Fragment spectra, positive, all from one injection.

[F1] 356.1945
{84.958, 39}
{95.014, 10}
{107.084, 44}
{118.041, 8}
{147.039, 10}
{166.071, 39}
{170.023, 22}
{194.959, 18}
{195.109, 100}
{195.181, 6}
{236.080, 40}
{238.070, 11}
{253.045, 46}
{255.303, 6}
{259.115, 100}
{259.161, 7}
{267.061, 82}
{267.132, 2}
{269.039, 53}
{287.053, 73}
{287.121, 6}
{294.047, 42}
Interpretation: No annotation. Retention 6.9 min.

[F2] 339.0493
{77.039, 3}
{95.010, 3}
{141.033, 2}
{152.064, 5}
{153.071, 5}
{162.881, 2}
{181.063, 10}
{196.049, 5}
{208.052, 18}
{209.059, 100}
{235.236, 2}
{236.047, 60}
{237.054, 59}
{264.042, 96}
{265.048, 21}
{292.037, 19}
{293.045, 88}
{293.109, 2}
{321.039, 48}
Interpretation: Ion C18H11O7+, likely [M+H]+ of C18H10O7; structure open. (p = 0.96). Retention 8.3 min.
Peak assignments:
  293.045: C17H9O5+ (CH2O2 lost)
  237.054: C15H9O3+
  236.047: C15H8O3+•
  209.059: C14H9O2+
  208.052: C14H8O2+•

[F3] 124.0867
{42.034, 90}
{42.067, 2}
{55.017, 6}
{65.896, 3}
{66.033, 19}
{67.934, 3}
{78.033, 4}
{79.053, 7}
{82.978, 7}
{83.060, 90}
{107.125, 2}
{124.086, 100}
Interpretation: Composition C6H10N3+; not identified further. (p = 1.00). Retention 6.4 min.
Peak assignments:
  124.086: C6H10N3+ (precursor)
  83.060: C4H7N2+ (C2H3N lost)
  66.033: C4H4N+ (C2H6N2 lost)
  42.034: C2H4N+ (C4H6N2 lost)

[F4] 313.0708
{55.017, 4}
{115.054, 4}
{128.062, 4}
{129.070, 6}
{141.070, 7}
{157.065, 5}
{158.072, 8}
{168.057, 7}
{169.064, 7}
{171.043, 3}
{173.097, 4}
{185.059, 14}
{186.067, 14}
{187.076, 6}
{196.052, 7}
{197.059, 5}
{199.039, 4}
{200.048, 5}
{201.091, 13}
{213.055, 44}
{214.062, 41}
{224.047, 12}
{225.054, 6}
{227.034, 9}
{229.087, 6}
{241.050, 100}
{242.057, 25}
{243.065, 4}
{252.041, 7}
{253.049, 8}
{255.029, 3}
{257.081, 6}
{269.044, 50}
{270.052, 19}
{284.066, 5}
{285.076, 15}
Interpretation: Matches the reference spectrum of Aflatoxin b1. Formula C17H12O6, ion [M+H]+, structure COc1cc2c(c3oc(=O)c4c(c13)CCC4=O)C1C=COC1O2. Belongs to Phenylpropanoids and polyketides / Coumarins and derivatives. Retention 7.6 min.
Peak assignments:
  285.076: C16H13O5+ (CO lost)
  270.052: C15H10O5+•
  269.044: C15H9O5+ (C2H4O lost)
  257.081: C15H13O4+ (C2O2 lost)
  253.049: C15H9O4+ (C2H4O2 lost)
  243.065: C14H11O4+ (C3H2O2 lost)
  242.057: C14H10O4+•
  241.050: C14H9O4+ (C3H4O2 lost)
  227.034: C13H7O4+ (C4H6O2 lost)
  225.054: C14H9O3+ (C3H4O3 lost)
  224.047: C14H8O3+•
  214.062: C13H10O3+•
  213.055: C13H9O3+
  199.039: C12H7O3+
  197.059: C13H9O2+
  186.067: C12H10O2+•
  185.059: C12H9O2+
  171.043: C11H7O2+
  169.064: C12H9O+
  157.065: C11H9O+
  141.070: C11H9+
  129.070: C10H9+
  115.054: C9H7+
  55.017: C3H3O+

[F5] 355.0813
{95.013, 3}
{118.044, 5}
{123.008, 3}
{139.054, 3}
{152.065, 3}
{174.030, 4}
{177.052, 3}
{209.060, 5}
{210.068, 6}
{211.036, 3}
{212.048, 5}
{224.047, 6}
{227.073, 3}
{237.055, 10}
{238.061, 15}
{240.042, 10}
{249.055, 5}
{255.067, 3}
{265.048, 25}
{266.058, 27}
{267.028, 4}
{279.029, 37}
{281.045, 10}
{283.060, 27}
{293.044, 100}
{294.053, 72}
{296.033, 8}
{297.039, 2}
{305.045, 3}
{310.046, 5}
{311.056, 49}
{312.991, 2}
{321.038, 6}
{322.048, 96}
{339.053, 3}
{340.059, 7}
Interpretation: Ion C19H15O7+, likely [M+H]+ of C19H14O7; structure open. (p = 0.98). Retention 6.7 min.
Peak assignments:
  322.048: C18H10O6+•
  311.056: C17H11O6+ (C2H4O lost)
  294.053: C17H10O5+•
  293.044: C17H9O5+ (C2H6O2 lost)
  283.060: C16H11O5+ (C3H4O2 lost)
  281.045: C16H9O5+ (C3H6O2 lost)
  266.058: C16H10O4+•
  265.048: C16H9O4+ (C3H6O3 lost)
  249.055: C16H9O3+
  240.042: C14H8O4+•
  238.061: C15H10O3+•
  237.055: C15H9O3+
  209.060: C14H9O2+

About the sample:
Species: Aspergillus section Flavi
MS platform: Agilent Quadrupole Time-of-Flight LC/MS
Preparation in this study: Three-point inoculation on CYA, 7 days at 25 C in the dark; plugs extracted with isopropanol:ethyl acetate (1:3) with 1% formic acid, sonicated, dried, redissolved in methanol; Agilent QTOF LC-MS/MS, positive ESI.
Extract: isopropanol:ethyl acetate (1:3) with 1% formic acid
Time: 7 days
Material: agar culture plugs
Medium: Czapek yeast agar (CYA)
Study: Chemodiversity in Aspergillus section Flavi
